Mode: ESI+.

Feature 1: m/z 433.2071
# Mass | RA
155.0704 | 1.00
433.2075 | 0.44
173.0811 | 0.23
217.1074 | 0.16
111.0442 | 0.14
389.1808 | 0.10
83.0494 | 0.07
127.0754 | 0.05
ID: Ion formula C20H33O10+; adduct and structure open. Confidence 0.94. Retention 219 s.
Peaks: m/z 83.0494 C5H7O+; m/z 111.0442 C6H7O2+; m/z 127.0754 C7H11O2+; m/z 155.0704 C8H11O3+; m/z 173.0811 C8H13O4+; m/z 217.1074 C10H17O5+; m/z 389.1808 C18H29O9+ (C2H4O lost); m/z 433.2075 precursor

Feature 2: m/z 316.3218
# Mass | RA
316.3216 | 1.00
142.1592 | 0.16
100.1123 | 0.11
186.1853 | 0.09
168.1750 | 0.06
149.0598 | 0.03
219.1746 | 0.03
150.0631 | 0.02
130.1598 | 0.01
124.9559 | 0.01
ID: C19H42NO2+; most likely C19H41NO2 as [M+H]+. No structure assigned. Confidence 0.97. Retention 271 s.
Peaks: m/z 100.1123 C6H14N+; m/z 130.1598 C8H20N+; m/z 142.1592 C9H20N+; m/z 168.1750 C11H22N+; m/z 186.1853 C11H24NO+; m/z 316.3216 precursor
Possible structures for C19H41NO2 [M+H]+ (probability): 1-(dibutylamino)-3-octoxypropan-2-ol, CCCCCCCCOCC(O)CN(CCCC)CCCC: 41%; none of these: 59%

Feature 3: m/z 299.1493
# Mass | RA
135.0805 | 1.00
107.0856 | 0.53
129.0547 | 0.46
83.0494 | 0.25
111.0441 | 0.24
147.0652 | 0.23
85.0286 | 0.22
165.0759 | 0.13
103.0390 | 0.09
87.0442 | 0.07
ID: C15H23O6+; most likely C15H22O6 as [M+H]+. No structure assigned. Confidence 0.96. Retention 168 s.
Peaks: m/z 83.0494 C5H7O+; m/z 85.0286 C4H5O2+; m/z 87.0442 C4H7O2+; m/z 103.0390 C4H7O3+; m/z 107.0856 C8H11+; m/z 111.0441 C6H7O2+; m/z 129.0547 C6H9O3+; m/z 135.0805 C9H11O+; m/z 147.0652 C6H11O4+; m/z 165.0759 C6H13O5+
Possible structures for C15H22O6 [M+H]+ (probability): Cc1ccc(C2OCC(O)C(C(O)C(O)CO)O2)cc1C: 14%; Cc1ccc(C2OC(CO)C(O)C(C(O)CO)O2)cc1C: 11%; Cc1ccc(C2OCC(O)C(C(O)C(O)CO)O2)c(C)c1: 5%; none of these: 70%

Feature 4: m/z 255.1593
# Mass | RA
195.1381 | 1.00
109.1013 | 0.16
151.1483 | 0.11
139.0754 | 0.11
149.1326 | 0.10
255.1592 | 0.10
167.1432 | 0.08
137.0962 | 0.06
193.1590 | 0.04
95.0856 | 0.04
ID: Ion formula C14H23O4+; adduct and structure open. Confidence 0.99. Retention 238 s.
Peaks: m/z 95.0856 C7H11+; m/z 109.1013 C8H13+; m/z 137.0962 C9H13O+; m/z 139.0754 C8H11O2+; m/z 149.1326 C11H17+; m/z 151.1483 C11H19+; m/z 167.1432 C11H19O+ (C3H4O3 lost); m/z 193.1590 C13H21O+ (CH2O3 lost); m/z 195.1381 C12H19O2+ (C2H4O2 lost); m/z 255.1592 precursor

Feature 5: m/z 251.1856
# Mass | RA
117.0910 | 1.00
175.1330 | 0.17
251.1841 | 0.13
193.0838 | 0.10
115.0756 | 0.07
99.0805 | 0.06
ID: C12H27O5+; most likely C12H26O5 as [M+H]+. No structure assigned. Confidence 0.99. Retention 159 s.
Peaks: m/z 99.0805 C6H11O+; m/z 115.0756 C6H11O2+; m/z 117.0910 C6H13O2+; m/z 175.1330 C9H19O3+ (C3H8O2 lost); m/z 251.1841 precursor
Possible structures for C12H26O5 [M+H]+ (probability): CC(O)COCC(C)OC(C)COCC(C)O: 29%; Tetrapropylene glycol, CC(O)COC(C)COC(C)COC(C)CO: 18%; CC(O)COC(C)COCC(C)OCC(C)O: 17%; 1-[2-[2-(2-hydroxypropoxy)propoxy]propoxy]propan-2-ol, CC(O)COCC(C)OCC(C)OCC(C)O: 9%; 3-[3-[3-(3-hydroxypropoxy)propoxy]propoxy]propan-1-ol, OCCCOCCCOCCCOCCCO: 9%; none of these: 18%

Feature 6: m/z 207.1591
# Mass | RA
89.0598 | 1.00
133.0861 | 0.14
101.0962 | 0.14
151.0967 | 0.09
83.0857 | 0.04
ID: Ion formula C10H23O4+; adduct and structure open. Confidence 1.00. Retention 174 s.
Peaks: m/z 83.0857 C6H11+; m/z 89.0598 C4H9O2+; m/z 101.0962 C6H13O+; m/z 133.0861 C6H13O3+ (C4H10O lost); m/z 151.0967 C6H15O4+ (C4H8 lost)

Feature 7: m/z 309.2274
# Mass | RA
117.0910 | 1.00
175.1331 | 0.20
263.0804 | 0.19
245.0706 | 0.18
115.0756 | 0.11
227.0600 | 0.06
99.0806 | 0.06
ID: C15H33O6+; most likely C15H32O6 as [M+H]+. No structure assigned. Confidence 0.96. Retention 177 s.
Peaks: m/z 99.0806 C6H11O+; m/z 115.0756 C6H11O2+; m/z 117.0910 C6H13O2+; m/z 175.1331 C9H19O3+
Possible structures for C15H32O6 [M+H]+ (probability): PPG (5), CC(O)COC(C)COC(C)COC(C)COC(C)CO: 19%; OCCCOCCCOCCCOCCCOCCCO: 10%; CC(O)COCC(C)OC(C)COCC(C)OC(C)CO: 8%; CC(O)COC(C)COCC(C)OCC(C)OCC(C)O: 5%; CC(O)COCC(C)OCC(C)OCC(C)OCC(C)O (in silico): 3%; none of these: 55%

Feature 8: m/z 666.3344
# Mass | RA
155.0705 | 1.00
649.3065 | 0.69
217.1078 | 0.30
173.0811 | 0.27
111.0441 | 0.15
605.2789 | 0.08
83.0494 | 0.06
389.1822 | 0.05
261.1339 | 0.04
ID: C30H52NO15+; most likely C30H48O15 as [M+NH4]+. No structure assigned. Confidence 0.94. Retention 250 s.
Peaks: m/z 83.0494 C5H7O+; m/z 111.0441 C6H7O2+; m/z 155.0705 C8H11O3+; m/z 173.0811 C8H13O4+; m/z 217.1078 C10H17O5+; m/z 261.1339 C12H21O6+; m/z 389.1822 C18H29O9+; m/z 605.2789 C28H45O14+ (C2H7NO lost); m/z 649.3065 C30H49O15+ (NH3 lost)
Possible structures for C30H48O15 [M+NH4]+ (probability): O=C1CCCCC(=O)OCCOCCOC(=O)CCCCC(=O)OCCOCCOC(=O)CCCCC(=O)OCCOCCO1 (in silico): 21%; none of these: 79%

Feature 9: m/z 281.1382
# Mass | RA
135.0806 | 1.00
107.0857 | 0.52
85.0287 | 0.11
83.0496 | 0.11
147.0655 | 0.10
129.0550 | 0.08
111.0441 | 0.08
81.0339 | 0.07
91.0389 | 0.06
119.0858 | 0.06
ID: Ion formula C15H21O5+; adduct and structure open. Confidence 0.99. Retention 267 s.
Peaks: m/z 81.0339 C5H5O+; m/z 83.0496 C5H7O+; m/z 85.0287 C4H5O2+; m/z 91.0389 C3H7O3+; m/z 107.0857 C8H11+; m/z 111.0441 C6H7O2+; m/z 119.0858 C9H11+; m/z 129.0550 C6H9O3+; m/z 135.0806 C9H11O+; m/z 147.0655 C6H11O4+
Possible structures for C15H22O6 [M+H-H2O]+ (probability): Cc1ccc(C2OC(CO)C(O)C(C(O)CO)O2)cc1C: 9%; Cc1ccc(C2OCC(O)C(C(O)C(O)CO)O2)c(C)c1: 5%; none of these: 86%

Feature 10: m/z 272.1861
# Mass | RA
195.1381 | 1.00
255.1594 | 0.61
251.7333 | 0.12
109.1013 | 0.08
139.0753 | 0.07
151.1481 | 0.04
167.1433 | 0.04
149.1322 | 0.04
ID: Ion formula C14H26NO4+; adduct and structure open. Confidence 1.00. Retention 239 s.
Peaks: m/z 109.1013 C8H13+; m/z 139.0753 C8H11O2+; m/z 149.1322 C11H17+; m/z 151.1481 C11H19+; m/z 167.1433 C11H19O+; m/z 195.1381 C12H19O2+ (C2H7NO2 lost); m/z 255.1594 C14H23O4+ (NH3 lost)

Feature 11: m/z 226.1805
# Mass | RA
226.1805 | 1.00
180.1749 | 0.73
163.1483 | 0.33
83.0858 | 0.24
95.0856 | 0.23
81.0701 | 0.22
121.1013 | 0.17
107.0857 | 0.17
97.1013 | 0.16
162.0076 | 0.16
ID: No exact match. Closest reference: Brassylic acid, O=C(O)CCCCCCCCCCCC(=O)O ([M+H-H2O]+ 227.1642), shifted by -0.9840 (+HN -O). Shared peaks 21, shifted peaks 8. That gives C13H24NO2+. The link is tentative. Retention 216 s.
Peaks: m/z 81.0701 C6H9+; m/z 83.0858 C6H11+; m/z 95.0856 C7H11+; m/z 97.1013 C7H13+; m/z 107.0857 C8H11+; m/z 121.1013 C9H13+; m/z 163.1483 C12H19+ (CH5NO2 lost); m/z 180.1749 C12H22N+ (CH2O2 lost); m/z 226.1805 precursor

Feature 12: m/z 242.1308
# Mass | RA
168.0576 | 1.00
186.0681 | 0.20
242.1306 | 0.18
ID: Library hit: threo-Dihydrobupropion; C13H20ClNO; [M+H]+; CC(NC(C)(C)C)C(O)c1cccc(Cl)c1. Retention 178 s.
Peaks: m/z 168.0576 C9H11ClN+ (C4H10O lost); m/z 186.0681 C9H13ClNO+ (*NC(C)C(O)c1cccc(Cl)c1); m/z 242.1306 precursor

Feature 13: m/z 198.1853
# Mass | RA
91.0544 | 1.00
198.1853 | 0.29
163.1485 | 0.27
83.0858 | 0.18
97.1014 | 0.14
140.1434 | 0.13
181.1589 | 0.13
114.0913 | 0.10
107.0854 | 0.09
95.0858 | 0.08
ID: Ion formula C12H24NO+; adduct and structure open. Confidence 0.99. Retention 216 s.
Peaks: m/z 83.0858 C6H11+; m/z 91.0544 C7H7+; m/z 95.0858 C7H11+; m/z 97.1014 C7H13+; m/z 107.0854 C8H11+ (C4H13NO lost); m/z 114.0913 C6H12NO+ (C6H12 lost); m/z 140.1434 C9H18N+ (C3H6O lost); m/z 163.1485 C12H19+ (H2O + NH3 lost); m/z 181.1589 C12H21O+ (NH3 lost); m/z 198.1853 precursor

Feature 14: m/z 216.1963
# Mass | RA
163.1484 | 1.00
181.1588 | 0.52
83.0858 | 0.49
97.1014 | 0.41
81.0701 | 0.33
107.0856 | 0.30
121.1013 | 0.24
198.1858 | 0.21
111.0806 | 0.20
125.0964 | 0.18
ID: Ion formula C12H26NO2+; adduct and structure open. Confidence 1.00. Retention 204 s.
Peaks: m/z 81.0701 C6H9+; m/z 83.0858 C6H11+; m/z 97.1014 C7H13+; m/z 107.0856 C8H11+; m/z 111.0806 C7H11O+; m/z 121.1013 C9H13+ (C3H13NO2 lost); m/z 163.1484 C12H19+ (2 H2O + NH3 lost); m/z 181.1588 C12H21O+ (H2O + NH3 lost); m/z 198.1858 C12H24NO+ (H2O lost)

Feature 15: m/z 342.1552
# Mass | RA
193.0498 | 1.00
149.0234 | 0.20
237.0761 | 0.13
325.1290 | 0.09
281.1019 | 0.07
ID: C16H24NO7+; most likely C16H20O7 as [M+NH4]+. No structure assigned. Confidence 0.99. Retention 208 s.
Peaks: m/z 149.0234 C8H5O3+; m/z 193.0498 C10H9O4+; m/z 237.0761 C12H13O5+; m/z 281.1019 C14H17O6+ (C2H7NO lost); m/z 325.1290 C16H21O7+ (NH3 lost)
Possible structures for C16H20O7 [M+NH4]+ (probability): O=C1OCCOCCOCCOCCOC(=O)c2cccc1c2: 27%; O=C1OCCOCCOCCOCCOC(=O)c2ccccc21: 8%; O=C1OCCOCCOCCOCCOC(=O)c2ccc1cc2: 4%; none of these: 61%

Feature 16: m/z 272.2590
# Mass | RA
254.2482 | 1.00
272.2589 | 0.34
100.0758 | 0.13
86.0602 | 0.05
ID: C16H34NO2+; most likely C16H33NO2 as [M+H]+. No structure assigned. Confidence 0.81. Retention 252 s.
Peaks: m/z 86.0602 C4H8NO+; m/z 100.0758 C5H10NO+; m/z 254.2482 C16H32NO+ (H2O lost); m/z 272.2589 precursor
Possible structures for C16H33NO2 [M+H]+ (probability): CCCCCCCCCCCCN1CCOC(O)C1 (in silico): 11%; none of these: 89%

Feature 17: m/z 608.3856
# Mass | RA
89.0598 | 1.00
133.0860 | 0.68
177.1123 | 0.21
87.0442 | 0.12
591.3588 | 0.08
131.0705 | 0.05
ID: C26H54O14, [M+NH4]+: HO-PEG13-OH or an isomer (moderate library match). OCCOCCOCCOCCOCCOCCOCCOCCOCCOCCOCCOCCOCCO. Retention 160 s.
Peaks: m/z 87.0442 C4H7O2+; m/z 89.0598 C4H9O2+; m/z 133.0860 C6H13O3+; m/z 177.1123 C8H17O4+

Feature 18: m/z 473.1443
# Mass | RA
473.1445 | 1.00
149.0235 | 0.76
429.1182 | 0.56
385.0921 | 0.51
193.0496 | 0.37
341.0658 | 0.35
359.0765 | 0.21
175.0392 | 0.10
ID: C24H25O10+; most likely C24H24O10 as [M+H]+. No structure assigned. Likely class: Carboxylic acids and derivatives. Confidence 0.94. Retention 242 s.
Peaks: m/z 149.0235 C8H5O3+; m/z 175.0392 C10H7O3+; m/z 193.0496 C10H9O4+; m/z 341.0658 C18H13O7+; m/z 359.0765 C18H15O8+; m/z 385.0921 C20H17O8+ (C4H8O2 lost); m/z 429.1182 C22H21O9+ (C2H4O lost); m/z 473.1445 precursor
Possible structures for C24H24O10 [M+H]+ (probability): O=C1OCCOCCOC(=O)c2ccc(cc2)C(=O)OCCOCCOC(=O)c2ccc1cc2: 49%; O=C1OCCOCCOC(=O)c2cccc(c2)C(=O)OCCOCCOC(=O)c2cccc1c2: 10%; O=C1OCCOCCOC(=O)c2ccccc2C(=O)OCCOCCOC(=O)c2ccccc21: 5%; none of these: 36%

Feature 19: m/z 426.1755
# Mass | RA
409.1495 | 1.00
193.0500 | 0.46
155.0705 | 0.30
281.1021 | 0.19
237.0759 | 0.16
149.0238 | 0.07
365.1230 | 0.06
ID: C20H28NO9+; most likely C20H24O9 as [M+NH4]+. No structure assigned. Confidence 0.94. Retention 243 s.
Peaks: m/z 149.0238 C8H5O3+; m/z 155.0705 C8H11O3+; m/z 193.0500 C10H9O4+; m/z 237.0759 C12H13O5+; m/z 281.1021 C14H17O6+; m/z 365.1230 C18H21O8+ (C2H7NO lost); m/z 409.1495 C20H25O9+ (NH3 lost)
Possible structures for C20H24O9 [M+NH4]+ (probability): O=C1CCCCC(=O)OCCOC(=O)c2cccc(c2)C(=O)OCCOCCO1: 10%; O=C1CCCCC(=O)OCCOC(=O)c2ccccc2C(=O)OCCOCCO1: 5%; none of these: 85%

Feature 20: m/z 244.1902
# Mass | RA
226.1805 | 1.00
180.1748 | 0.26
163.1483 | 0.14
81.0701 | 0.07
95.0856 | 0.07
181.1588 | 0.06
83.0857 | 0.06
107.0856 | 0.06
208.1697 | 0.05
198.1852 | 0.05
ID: C13H26NO3+; most likely C13H25NO3 as [M+H]+. No structure assigned. Confidence 0.99. Retention 217 s.
Peaks: m/z 81.0701 C6H9+; m/z 83.0857 C6H11+; m/z 95.0856 C7H11+; m/z 107.0856 C8H11+; m/z 163.1483 C12H19+ (CH7NO3 lost); m/z 180.1748 C12H22N+ (CH2O2 + H2O lost); m/z 181.1588 C12H21O+ (CH5NO2 lost); m/z 198.1852 C12H24NO+ (CH2O2 lost); m/z 208.1697 C13H22NO+ (2 H2O lost); m/z 226.1805 C13H24NO2+ (H2O lost)
Possible structures for C13H25NO3 [M+H]+ (probability): 13-amino-13-oxotridecanoic acid, NC(=O)CCCCCCCCCCCC(=O)O (in silico): 21%; none of these: 79%

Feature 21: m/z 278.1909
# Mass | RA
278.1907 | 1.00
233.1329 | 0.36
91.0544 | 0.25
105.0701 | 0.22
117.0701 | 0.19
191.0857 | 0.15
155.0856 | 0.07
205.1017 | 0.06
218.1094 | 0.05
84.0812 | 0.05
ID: C20H23N, seen as [M+H]+. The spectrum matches Amitriptyline, CN(C)CCC=C1c2ccccc2CCc2ccccc21 (MSI level 2). Isomers are not excluded. Retention 221 s.
Peaks: m/z 84.0812 C5H10N+; m/z 91.0544 C7H7+ benzyl/tropylium; m/z 105.0701 C8H9+; m/z 117.0701 C9H9+; m/z 155.0856 C12H11+; m/z 191.0857 C15H11+ (C5H13N lost); m/z 205.1017 C16H13+ (*C=C1c2ccccc2CCc2ccccc21); m/z 218.1094 C17H14+•; m/z 233.1329 C18H17+ (C2H7N lost); m/z 278.1907 precursor

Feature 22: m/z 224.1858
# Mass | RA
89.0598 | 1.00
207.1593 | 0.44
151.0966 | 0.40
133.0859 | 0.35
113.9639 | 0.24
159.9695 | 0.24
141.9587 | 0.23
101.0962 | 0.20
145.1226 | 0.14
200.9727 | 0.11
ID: [M+NH4]+ of C10H22O4: Triethylene glycol monobutyl ether, CCCCOCCOCCOCCO. Likely class: Organooxygen compounds. Confidence 0.99. Retention 174 s.
Peaks: m/z 89.0598 C4H9O2+ (*CCOCCO); m/z 101.0962 C6H13O+ (*CCOCCCC); m/z 145.1226 C8H17O2+ (*CCOCCOCCCC); m/z 151.0966 C6H15O4+ (*OCCOCCOCCO); m/z 207.1593 C10H23O4+ (NH3 lost)
Possible structures for C10H22O4 [M+NH4]+ (probability): Triethylene glycol monobutyl ether, CCCCOCCOCCOCCO: 99%; none of these: 1%

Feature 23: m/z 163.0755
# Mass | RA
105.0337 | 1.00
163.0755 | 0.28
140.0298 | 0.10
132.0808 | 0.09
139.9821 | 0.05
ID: Ion formula C10H11O2+; adduct and structure open. Confidence 0.94. Retention 220 s.
Peaks: m/z 105.0337 C7H5O+ (C3H6O lost); m/z 163.0755 precursor
Possible structures (probability): 3-hydroxypropyl benzoate, O=C(OCCCO)c1ccccc1 as [M+H-H2O]+: 5%; Benzoylacetone, CC(=O)CC(=O)c1ccccc1 as [M+H]+: 5%; Allyl benzoate, C=CCOC(=O)c1ccccc1 as [M+H]+: 4%; none of these: 86%

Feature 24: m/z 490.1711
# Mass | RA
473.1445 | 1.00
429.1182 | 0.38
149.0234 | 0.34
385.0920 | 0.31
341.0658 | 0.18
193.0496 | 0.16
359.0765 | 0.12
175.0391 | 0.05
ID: C24H28NO10+; most likely C24H24O10 as [M+NH4]+. No structure assigned. Confidence 0.98. Retention 242 s.
Peaks: m/z 149.0234 C8H5O3+; m/z 175.0391 C10H7O3+; m/z 193.0496 C10H9O4+; m/z 341.0658 C18H13O7+; m/z 359.0765 C18H15O8+; m/z 385.0920 C20H17O8+; m/z 429.1182 C22H21O9+ (C2H7NO lost); m/z 473.1445 C24H25O10+ (NH3 lost)
Possible structures for C24H24O10 [M+NH4]+ (probability): O=C1OCCOCCOC(=O)c2ccc(cc2)C(=O)OCCOCCOC(=O)c2ccc1cc2: 22%; O=C1OCCOCCOC(=O)c2cccc(c2)C(=O)OCCOCCOC(=O)c2cccc1c2: 13%; O=C1OCCOCCOC(=O)c2ccccc2C(=O)OCCOCCOC(=O)c2ccccc21: 5%; none of these: 60%

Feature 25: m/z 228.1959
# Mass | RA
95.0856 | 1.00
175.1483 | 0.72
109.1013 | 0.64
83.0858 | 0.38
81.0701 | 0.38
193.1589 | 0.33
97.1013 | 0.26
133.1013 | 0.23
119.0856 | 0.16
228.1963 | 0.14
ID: Ion formula C13H26NO2+; adduct and structure open. Likely class: Fatty Acyls. Confidence 1.00. Retention 237 s.
Peaks: m/z 81.0701 C6H9+; m/z 83.0858 C6H11+; m/z 95.0856 C7H11+; m/z 97.1013 C7H13+; m/z 109.1013 C8H13+; m/z 119.0856 C9H11+; m/z 133.1013 C10H13+ (C3H13NO2 lost); m/z 175.1483 C13H19+ (2 H2O + NH3 lost); m/z 193.1589 C13H21O+ (H2O + NH3 lost); m/z 228.1963 precursor

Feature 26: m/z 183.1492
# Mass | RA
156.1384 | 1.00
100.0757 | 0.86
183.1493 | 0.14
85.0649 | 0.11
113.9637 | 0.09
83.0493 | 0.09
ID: C10H19N2O+; most likely C10H18N2O as [M+H]+. No structure assigned. Confidence 0.95. Retention 182 s.
Peaks: m/z 83.0493 C5H7O+; m/z 85.0649 C5H9O+ (C5H10N2 lost); m/z 100.0757 C5H10NO+ (C5H9N lost); m/z 156.1384 C9H18NO+ (HCN lost); m/z 183.1493 precursor

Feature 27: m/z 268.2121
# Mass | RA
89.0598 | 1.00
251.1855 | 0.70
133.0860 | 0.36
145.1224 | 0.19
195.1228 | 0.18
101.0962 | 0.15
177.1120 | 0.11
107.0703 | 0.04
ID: [M+NH4]+ of C12H26O5: Tetraethyleneglycol monobutyl ether, CCCCOCCOCCOCCOCCO. Confidence 0.92. Retention 181 s.
Peaks: m/z 89.0598 C4H9O2+ (*CCOCCO); m/z 101.0962 C6H13O+ (*CCOCCCC); m/z 107.0703 C4H11O3+ (*OCCOCCO); m/z 133.0860 C6H13O3+ (*CCOCCOCCO); m/z 145.1224 C8H17O2+ (*CCOCCOCCCC); m/z 195.1228 C8H19O5+ (*OCCOCCOCCOCCO); m/z 251.1855 C12H27O5+ (NH3 lost)
Possible structures for C12H26O5 [M+NH4]+ (probability): Tetraethyleneglycol monobutyl ether, CCCCOCCOCCOCCOCCO: 92%; none of these: 8%

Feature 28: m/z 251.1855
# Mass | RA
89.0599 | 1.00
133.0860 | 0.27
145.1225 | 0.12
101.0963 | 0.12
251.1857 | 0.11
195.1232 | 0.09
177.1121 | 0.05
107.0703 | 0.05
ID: [M+H]+, C12H26O5, CCCCOCCOCCOCCOCCO, Tetraethyleneglycol monobutyl ether [level 2] May be an in-source fragment of scan 27. Retention 181 s.
Peaks: m/z 89.0599 C4H9O2+ (*CCOCCO); m/z 101.0963 C6H13O+ (*CCOCCCC); m/z 107.0703 C4H11O3+ (*OCCOCCO); m/z 133.0860 C6H13O3+ (*CCOCCOCCO); m/z 145.1225 C8H17O2+ (*CCOCCOCCCC); m/z 177.1121 C8H17O4+ (*CCOCCOCCOCCO); m/z 195.1232 C8H19O5+ (*OCCOCCOCCOCCO); m/z 251.1857 precursor

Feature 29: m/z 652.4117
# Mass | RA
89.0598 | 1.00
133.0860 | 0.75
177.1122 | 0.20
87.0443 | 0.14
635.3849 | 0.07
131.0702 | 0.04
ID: C28H58O15, [M+NH4]+: HO-PEG14-OH or an isomer (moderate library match). OCCOCCOCCOCCOCCOCCOCCOCCOCCOCCOCCOCCOCCOCCO. Retention 162 s.
Peaks: m/z 87.0443 C4H7O2+; m/z 89.0598 C4H9O2+; m/z 131.0702 C6H11O3+; m/z 133.0860 C6H13O3+; m/z 177.1122 C8H17O4+; m/z 635.3849 C28H59O15+ (NH3 lost)

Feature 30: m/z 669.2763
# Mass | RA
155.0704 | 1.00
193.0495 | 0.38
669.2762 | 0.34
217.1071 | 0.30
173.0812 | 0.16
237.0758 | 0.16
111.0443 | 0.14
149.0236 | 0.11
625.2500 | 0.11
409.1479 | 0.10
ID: Ion formula C32H45O15+; adduct and structure open. This ion alone may not settle the call. Confidence 0.91. Retention 264 s.
Peaks: m/z 111.0443 C6H7O2+; m/z 149.0236 C8H5O3+; m/z 155.0704 C8H11O3+; m/z 173.0812 C8H13O4+; m/z 193.0495 C10H9O4+; m/z 217.1071 C10H17O5+; m/z 237.0758 C12H13O5+; m/z 409.1479 C20H25O9+; m/z 625.2500 C30H41O14+ (C2H4O lost); m/z 669.2762 precursor

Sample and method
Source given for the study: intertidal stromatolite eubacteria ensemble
Mass spectrometer: Q Exactive
Preparation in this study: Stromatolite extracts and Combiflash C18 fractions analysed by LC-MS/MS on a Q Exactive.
Setting: intertidal pool
Data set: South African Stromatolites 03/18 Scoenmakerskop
